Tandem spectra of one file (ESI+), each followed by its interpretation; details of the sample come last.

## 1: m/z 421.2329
strong (>30%): 146.982 [C2H5NaO4P+] 421.233 [C18H39NaO7P+ precursor]
medium (5-30%): 203.045 [C6H13NaO4P+] 221.055 [C6H15NaO5P+] 321.144 [C12H27NaO6P+]
weak (<5%): 141.089 [C6H14NaO2+] 164.993
Call: Likely formula C18H39O7P ([M+Na]+, ion C18H39NaO7P+). Class: Organic phosphoric acids and derivatives. tR 5.2 min.
Chance of each structure for C18H39O7P [M+Na]+: Tri(butoxyethyl)phosphate, CCCCOCCOP(=O)(OCCOCCCC)OCCOCCCC (0.14) | other (0.86)

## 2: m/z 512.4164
strong (>30%): 89.060 [C4H9O2+] 133.086 [C6H13O3+] 327.202 [C14H31O8+]
medium (5-30%): 177.112 [C8H17O4+]
weak (<5%): 85.101 87.044 107.070 130.087 131.071 195.123 221.139 239.149 283.176 495.386 512.418 [C26H58NO8+ precursor]
Call: Likely formula C26H54O8 ([M+NH4]+, ion C26H58NO8+). Class: Organooxygen compounds. tR 5.3 min.
Chance of each structure for C26H54O8 [M+NH4]+: Dodecylheptaglycol, CCCCCCCCCCCCOCCOCCOCCOCCOCCOCCOCCO (0.30) | CCCCCCCCCCC(C)OCCOCCOCCOCCOCCOCCOCCO (in silico) (0.05) | other (0.65)

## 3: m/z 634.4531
strong (>30%): 89.060 [C4H9O2+ (*CCOCCO)] 133.086 [C6H13O3+ (*CCOCCOCCO)] 291.232 [C19H31O2+ (*CCOCCOc1ccc(CCCCCCCCC)cc1)]
medium (5-30%): 85.101 [C6H13+ (*CCCCCC)] 87.044 [C4H7O2+] 121.065 [C8H9O+] 131.070 [C6H11O3+] 147.081 [C10H11O+] 165.091 [C10H13O2+] 177.113 [C8H17O4+ (*CCOCCOCCOCCO)] 209.117 [C12H17O3+] 247.206 [C17H27O+ (*CCOc1ccc(CCCCCCCCC)cc1)] 335.258 [C21H35O3+ (*CCOCCOCCOc1ccc(CCCCCCCCC)cc1)] 617.427 [C33H61O10+ loss of NH3] 634.454 [C33H64NO10+ precursor]
weak (<5%): 93.070 [C7H9+] 135.081 [C9H11O+] 149.096 [C10H13O+] 163.112 [C11H15O+] 175.097 [C8H15O4+] 191.107 [C12H15O2+] 193.122 [C12H17O2+] 221.138 [C10H21O5+ (*CCOCCOCCOCCOCCO)] 235.133 273.222 [C19H29O+] 289.252 317.248 491.285 [C24H43O10+ (*c1ccc(OCCOCCOCCOCCOCCOCCOCCOCCOCCO)cc1)]
Call: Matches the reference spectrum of Nonoxynol-9. Formula C33H60O10, ion [M+NH4]+, structure CCCCCCCCCc1ccc(OCCOCCOCCOCCOCCOCCOCCOCCOCCO)cc1. Belongs to Phenol ethers. tR 5.5 min.

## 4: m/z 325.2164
strong (>30%): 91.055 [C7H7+] 93.070 [C7H9+] 95.049 [C6H7O+] 95.086 [C7H11+] 105.070 [C8H9+] 107.086 [C8H11+] 109.101 [C8H13+] 119.086 [C9H11+] 121.065 [C8H9O+] 121.101 [C9H13+] 133.065 [C9H9O+] 133.101 [C10H13+] 135.080 [C9H11O+] 137.096 [C9H13O+] 139.112 [C9H15O+] 145.101 [C11H13+] 147.117 [C11H15+] 159.117 [C12H15+] 203.143 [C14H19O+] 215.144 [C15H19O+] 325.217 [C22H29O2+ precursor]
medium (5-30%): 81.070 [C6H9+] 97.065 [C6H9O+] 123.081 [C8H11O+] 157.101 [C12H13+] 173.132 [C13H17+] 205.159 [C14H21O+] 255.139 [C17H19O2+ loss of C5H10]
Call: Composition C22H29O2+; not identified further. tR 5.5 min.

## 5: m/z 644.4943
strong (>30%): 89.060 [C4H9O2+] 133.086 [C6H13O3+]
medium (5-30%): 87.044 [C4H7O2+] 177.112 [C8H17O4+] 459.281 [C20H43O11+]
weak (<5%): 91.076 [C4H11O2+] 107.070 [C4H11O3+] 131.070 [C6H11O3+] 175.097 [C8H15O4+] 221.139 [C10H21O5+] 239.151 283.177 289.338 323.705 371.227 [C16H35O9+] 415.250 526.748 644.497 [C32H70NO11+ precursor]
Call: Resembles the [M+NH4]+ spectrum of Polidocanol (CCCCCCCCCCCCOCCOCCOCCOCCOCCOCCOCCOCCOCCO, m/z 600.4681); the precursor differs by +C2H4O. That gives C32H66O11 ([M+NH4]+). The link is tentative. tR 5.5 min.

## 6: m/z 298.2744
strong (>30%): 84.045 [C4H6NO+] 280.264 [C18H34NO+ loss of H2O] 298.275 [C18H36NO2+ precursor]
medium (5-30%): 232.929
weak (<5%): 81.070 [C6H9+] 83.086 95.085 [C7H11+] 98.061 109.101 121.102 224.201 [C14H26NO+ loss of C4H10O] 231.015 251.943
Call: Likely formula C18H35NO2 ([M+H]+, ion C18H36NO2+). tR 5.6 min.

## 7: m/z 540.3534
strong (>30%): 136.062 [C5H6N5+] 148.062 [C6H6N5+] 408.314 [C25H38N5+] 540.354 [C30H46N5O4+ precursor]
medium (5-30%): 91.905
weak (<5%): 95.085 [C7H11+] 258.738 477.777
Call: Likely formula C30H45N5O4 ([M+H]+, ion C30H46N5O4+). tR 5.6 min.
Chance of each structure: N6-Tuberculosinyladenosine, CC(=CCNc1ncnc2c1ncn2C1OC(CO)C(O)C1O)CCC1(C)C(C)CC=C2C1CCCC2(C)C as [M+H]+ (0.17) | CC(=CCNc1ncnc2c1ncn2C1OC(CO)C(O)C1O)CCC1(C)C(C)CCC2(C)C(C)=CCCC21 as [M+H]+ (in silico) (0.03) | 1-tuberculosinyladenosine, CC(=CC[n+]1cnc2c(ncn2C2OC(CO)C(O)C2O)c1N)CCC1(C)C(C)CC=C2C1CCCC2(C)C as [M]+ (0.03) | other (0.77)

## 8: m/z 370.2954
strong (>30%): 89.060 121.065 [C8H9O+] 165.091 [C10H13O2+] 227.128 [C12H19O4+]
medium (5-30%): 85.101 [C6H13+] 93.070 [C7H9+] 133.086 139.075 [C8H11O2+]
weak (<5%): 91.054 95.049 127.148 147.081 [C10H11O+] 149.096 183.102 209.117 247.206 291.232
Call: Likely formula C21H36O4 ([M+NH4]+, ion C21H40NO4+). Class: Phenol ethers. tR 5.6 min.
Chance of each structure for C21H36O4 [M+NH4]+: CCCCCCC(C)(C)c1ccc(OCCOCCOCCO)cc1 (0.29) | other (0.71)

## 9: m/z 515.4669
strong (>30%): 81.070 [C6H9+] 83.086 [C6H11+] 95.086 [C7H11+] 97.101 [C7H13+] 109.101 [C8H13+] 121.101 [C9H13+] 123.117 [C9H15+] 425.414 [C31H53+ loss of H10O5] 443.425 [C31H55O+ loss of H8O4]
medium (5-30%): 79.054 [C6H7+] 91.054 [C7H7+] 93.070 [C7H9+] 105.070 [C8H9+] 107.086 [C8H11+] 111.117 [C8H15+] 119.086 [C9H11+] 131.086 [C10H11+] 133.101 [C10H13+] 135.117 [C10H15+] 137.132 [C10H17+] 145.101 [C11H13+] 147.117 [C11H15+] 149.133 [C11H17+] 151.148 [C11H19+] 161.133 [C12H17+] 163.148 [C12H19+] 165.164 [C12H21+] 461.435 [C31H57O2+ loss of 3 H2O]
Call: Likely formula C31H62O5 ([M+H]+, ion C31H63O5+). tR 5.7 min.
Chance of each structure for C31H62O5 [M+H]+: 2-[2,2,3,3-tetrakis(2-hydroxyethyl)cyclohenicosyl]ethanol, OCCC1CCCCCCCCCCCCCCCCCCC(CCO)(CCO)C1(CCO)CCO (0.12) | [2,2,3,3-tetrakis(hydroxymethyl)cyclohexacosyl]methanol, OCC1CCCCCCCCCCCCCCCCCCCCCCCC(CO)(CO)C1(CO)CO (0.06) | other (0.82)

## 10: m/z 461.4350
strong (>30%): 81.070 [C6H9+] 95.086 [C7H11+] 97.101 [C7H13+] 109.101 [C8H13+] 121.101 [C9H13+]
medium (5-30%): 79.055 [C6H7+] 83.086 [C6H11+] 91.054 [C7H7+] 93.070 [C7H9+] 105.070 [C8H9+] 107.086 [C8H11+] 111.117 [C8H15+] 119.086 [C9H11+] 123.117 [C9H15+] 133.101 [C10H13+] 135.117 [C10H15+] 137.133 [C10H17+] 145.101 [C11H13+] 149.133 [C11H17+] 151.148 [C11H19+] 161.133 [C12H17+] 163.149 [C12H19+] 165.164 [C12H21+] 425.414 [C31H53+ loss of 2 H2O] 443.425 [C31H55O+ loss of H2O] 461.434 [C31H57O2+ precursor]
weak (<5%): 175.148 [C13H19+] 177.164 [C13H21+]
Call: Composition C31H57O2+; not identified further. tR 5.7 min.

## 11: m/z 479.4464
strong (>30%): 81.070 [C6H9+] 95.086 [C7H11+] 109.101 [C8H13+] 121.101 [C9H13+] 425.415 [C31H53+ loss of 3 H2O]
medium (5-30%): 79.055 [C6H7+] 83.086 [C6H11+] 91.054 [C7H7+] 93.070 [C7H9+] 97.101 [C7H13+] 105.070 [C8H9+] 107.086 [C8H11+] 111.117 [C8H15+] 119.086 [C9H11+] 123.117 [C9H15+] 131.086 [C10H11+] 133.101 [C10H13+] 135.117 [C10H15+] 137.133 [C10H17+] 147.117 [C11H15+] 149.133 [C11H17+] 151.148 [C11H19+] 161.133 [C12H17+] 165.164 [C12H21+] 175.149 [C13H19+] 443.426 [C31H55O+ loss of 2 H2O] 461.435 [C31H57O2+ loss of H2O]
weak (<5%): 177.164 [C13H21+]
Call: Composition C31H59O3+; not identified further. tR 5.7 min.

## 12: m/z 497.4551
strong (>30%): 81.070 [C6H9+] 83.086 [C6H11+] 95.086 [C7H11+] 97.101 [C7H13+] 109.101 [C8H13+] 121.101 [C9H13+] 123.117 [C9H15+] 135.117 [C10H15+] 425.415 [C31H53+ loss of H8O4] 443.426 [C31H55O+ loss of 3 H2O]
medium (5-30%): 79.054 [C6H7+] 93.070 [C7H9+] 105.070 [C8H9+] 107.086 [C8H11+] 111.117 [C8H15+] 119.086 [C9H11+] 131.085 [C10H11+] 133.102 [C10H13+] 137.133 [C10H17+] 145.101 [C11H13+] 147.117 [C11H15+] 149.133 [C11H17+] 151.148 [C11H19+] 161.132 [C12H17+] 163.148 [C12H19+] 165.164 [C12H21+] 203.180 [C15H23+] 461.436 [C31H57O2+ loss of 2 H2O]
Call: Composition C31H61O4+; not identified further. tR 5.7 min.

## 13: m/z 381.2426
strong (>30%): 133.065 [C9H9O+] 159.081 [C11H11O+] 203.143 [C14H19O+]
medium (5-30%): 89.060 93.070 [C7H9+] 95.086 [C7H11+] 105.070 [C8H9+] 107.086 [C8H11+] 109.101 [C8H13+] 113.096 [C7H13O+] 119.086 [C9H11+] 121.065 [C8H9O+] 121.101 [C9H13+] 133.101 [C10H13+] 135.080 [C9H11O+] 137.096 [C9H13O+] 139.112 [C9H15O+] 145.101 [C11H13+] 147.117 [C11H15+] 157.101 [C12H13+] 161.096 [C11H13O+] 173.097 [C12H13O+] 185.132 [C14H17+] 191.143 [C13H19O+] 195.123 196.126 225.128 [C16H17O+] 363.232 [C25H31O2+ loss of H2O]
Call: Composition C25H33O3+; not identified further. tR 5.7 min.

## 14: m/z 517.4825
strong (>30%): 81.070 [C6H9+] 83.086 [C6H11+] 95.086 [C7H11+] 97.101 [C7H13+] 109.101 [C8H13+] 111.117 [C8H15+] 121.101 [C9H13+] 123.117 [C9H15+] 135.117 [C10H15+] 445.441 [C31H57O+ loss of H8O4]
medium (5-30%): 79.055 [C6H7+] 93.070 [C7H9+] 107.086 [C8H11+] 125.133 [C9H17+] 137.133 [C10H17+] 149.133 [C11H17+] 151.148 [C11H19+] 163.149 [C12H19+] 165.164 [C12H21+] 177.165 [C13H21+] 427.429 [C31H55+ loss of H10O5] 463.449 481.463 [C31H61O3+ loss of 2 H2O]
weak (<5%): 85.102 [C6H13+] 89.060 105.070 [C8H9+] 191.180 [C14H23+] 193.196
Call: Likely formula C31H64O5 ([M+H]+, ion C31H65O5+). Class: Fatty Acyls. tR 5.7 min.

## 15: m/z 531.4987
strong (>30%): 81.070 [C6H9+] 95.086 [C7H11+] 97.101 [C7H13+] 107.086 [C8H11+] 109.101 [C8H13+] 121.101 [C9H13+] 123.117 [C9H15+] 135.117 [C10H15+] 149.133 [C11H17+] 459.457 [C32H59O+ loss of H8O4] 477.467 [C32H61O2+ loss of 3 H2O]
medium (5-30%): 79.055 [C6H7+] 83.086 [C6H11+] 85.065 [C5H9O+] 93.070 [C7H9+] 99.081 [C6H11O+] 111.117 [C8H15+] 119.085 [C9H11+] 133.101 [C10H13+] 137.132 [C10H17+] 163.148 [C12H19+] 177.164 [C13H21+] 363.364 389.376 403.394 421.356 441.444 [C32H57+ loss of H10O5] 495.476 [C32H63O3+ loss of 2 H2O]
Call: Likely formula C32H66O5 ([M+H]+, ion C32H67O5+). tR 5.8 min.

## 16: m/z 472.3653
strong (>30%): 89.060 121.065 [C8H9O+] 133.086 165.091 [C10H13O2+] 315.181 [C16H27O6+]
medium (5-30%): 85.102 [C6H13+] 93.070 [C7H9+] 147.081 [C10H11O+] 177.113 209.118 [C12H17O3+] 261.222 305.249 455.341
weak (<5%): 87.044 91.054 100.944 163.111 [C11H15O+] 227.828 366.129 403.960 431.299
Call: Likely formula C26H46O6 ([M+NH4]+, ion C26H50NO6+). Class: Benzene and substituted derivatives. tR 5.8 min.
Chance of each structure for C26H46O6 [M+NH4]+: CCCCCCCC(C)(C)c1ccc(OCCOCCOCCOCCOCCO)cc1 (in silico) (0.07) | CCCCCCCCCCc1ccc(OCCOCCOCCOCCOCCO)cc1 (in silico) (0.06) | other (0.87)

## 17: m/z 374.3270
strong (>30%): 268.300 [C18H38N+] 356.316 [C21H42NO3+ loss of H2O]
medium (5-30%): 83.086 [C6H11+] 92.071 [C3H10NO2+] 97.101 [C7H13+] 106.050 [C3H8NO3+] 118.050 [C4H8NO3+] 374.328 [C21H44NO4+ precursor]
weak (<5%): 85.101 88.040 91.906 111.117 151.043 212.237 277.296 338.308
Call: Likely formula C21H43NO4 ([M+H]+, ion C21H44NO4+). tR 5.9 min.

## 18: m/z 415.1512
strong (>30%): 179.994 [C8H6NS2+] 207.989 [C9H6NOS2+] 415.152 [C22H27N2O2S2+ precursor]
medium (5-30%): 188.144 [C13H18N+] 202.122 [C13H16NO+] 204.139 [C13H18NO+] 208.170 [C13H22NO+] 383.125 [C21H23N2OS2+ loss of CH4O]
weak (<5%): 80.948 90.977 136.022 136.112 176.106 176.144 198.004 216.139 220.935 234.149 235.924 243.907 248.112 288.919 339.156 339.816
Call: Likely formula C22H26N2O2S2 ([M+H]+, ion C22H27N2O2S2+). Class: Benzothiazoles. tR 5.9 min.
Chance of each structure for C22H26N2O2S2 [M+H]+: CCc1cccc(C)c1N(C(=O)CSc1nc2ccccc2s1)C(C)COC (0.44) | other (0.56)

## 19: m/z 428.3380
strong (>30%): 89.060 121.065 [C8H9O+] 165.091 [C10H13O2+] 271.154 [C14H23O5+]
medium (5-30%): 85.101 [C6H13+] 93.070 [C7H9+] 133.086 147.081 [C10H11O+] 177.112 209.118 [C12H17O3+] 271.182 411.312 [C24H43O5+ loss of NH3]
weak (<5%): 95.085 [C7H11+] 107.936 183.102 [C10H15O3+] 269.214 305.248
Call: Composition C24H46NO5+; not identified further. tR 5.9 min.

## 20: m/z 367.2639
strong (>30%): 81.070 [C6H9+] 93.070 [C7H9+] 95.049 [C6H7O+] 95.086 [C7H11+] 105.070 [C8H9+] 107.086 [C8H11+] 109.101 [C8H13+] 119.086 [C9H11+] 121.101 [C9H13+] 131.086 [C10H11+] 133.101 [C10H13+] 135.081 [C9H11O+] 143.086 [C11H11+] 145.101 [C11H13+] 147.117 [C11H15+] 157.101 [C12H13+] 159.117 [C12H15+] 161.096 [C11H13O+] 171.117 [C13H15+] 173.133 [C13H17+] 175.148 [C13H19+] 183.117 [C14H15+] 185.133 [C14H17+] 197.133 [C15H17+] 209.133 [C16H17+]
medium (5-30%): 135.117 [C10H15+] 187.149 [C14H19+] 227.143 [C16H19O+]
Call: Composition C25H35O2+; not identified further. Class: Prenol lipids. tR 5.9 min.
Chance of each structure: CC(C=O)=CC=CC=C(C)C=CC=C(C)C=CC1C(C)=CC(O)CC1(C)C as [M+H]+ (0.19) | CC(C=O)=CC=CC=C(C)C=CC=C(C)C=CC1(O)C(C)(C)CCCC1(C)O as [M+H-H2O]+ (0.08) | other (0.73)

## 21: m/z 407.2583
strong (>30%): 133.065 [C9H9O+] 203.143 [C14H19O+]
medium (5-30%): 81.070 [C6H9+] 93.070 [C7H9+] 95.086 [C7H11+] 105.070 [C8H9+] 119.086 [C9H11+] 121.065 [C8H9O+] 121.101 [C9H13+] 137.096 [C9H13O+] 139.112 [C9H15O+] 143.085 [C11H11+] 145.101 [C11H13+] 147.117 [C11H15+] 157.101 [C12H13+] 159.081 [C11H11O+] 185.097 [C13H13O+] 185.133 [C14H17+] 199.112 [C14H15O+] 225.127 [C16H17O+] 251.143 [C18H19O+]
weak (<5%): 79.054 [C6H7+] 107.086 [C8H11+] 131.086 133.101 [C10H13+] 147.080 [C10H11O+] 159.117 [C12H15+] 161.096 [C11H13O+]
Call: Tentative composition C27H35O3+. tR 6.0 min.

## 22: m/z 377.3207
strong (>30%): 157.101 [C12H13+] 377.320 [C28H41+ precursor]
medium (5-30%): 81.070 [C6H9+] 83.086 [C6H11+] 89.060 95.086 [C7H11+] 107.086 [C8H11+] 121.101 [C9H13+] 125.133 [C9H17+] 155.086 [C12H11+] 159.117 [C12H15+] 171.117 [C13H15+] 183.117 [C14H15+] 197.133 [C15H17+] 199.149 [C15H19+] 211.149 [C16H19+] 237.164 [C18H21+] 251.180 [C19H23+] 252.188 [C19H24+•] 253.195 [C19H25+] 293.227 [C22H29+ loss of C6H12]
weak (<5%): 91.902 109.101 [C8H13+] 123.117 [C9H15+] 149.132 [C11H17+] 213.164 [C16H21+] 225.164 [C17H21+]
Call: Composition C28H41+; not identified further. tR 6.0 min.
Chance of each structure: CC(C)C(C)C=CC(C)C1CCC2C3=CC=C4C=CCCC4(C)C3=CCC21C as [M+H]+ (0.10) | 1alpha-hydroxyvitamin D2, C=C1C(=CC=C2CCCC3(C)C2CCC3C(C)C=CC(C)C(C)C)CC(O)CC1O as [M+H-2H2O]+ (0.03) | other (0.87)

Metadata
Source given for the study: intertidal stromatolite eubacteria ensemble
Instrument: Q Exactive
Study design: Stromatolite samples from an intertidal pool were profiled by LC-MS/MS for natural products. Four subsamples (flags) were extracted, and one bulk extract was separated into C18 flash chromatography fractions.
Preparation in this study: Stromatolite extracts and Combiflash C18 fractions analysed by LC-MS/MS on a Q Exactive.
Sample: setting: intertidal pool
Dataset: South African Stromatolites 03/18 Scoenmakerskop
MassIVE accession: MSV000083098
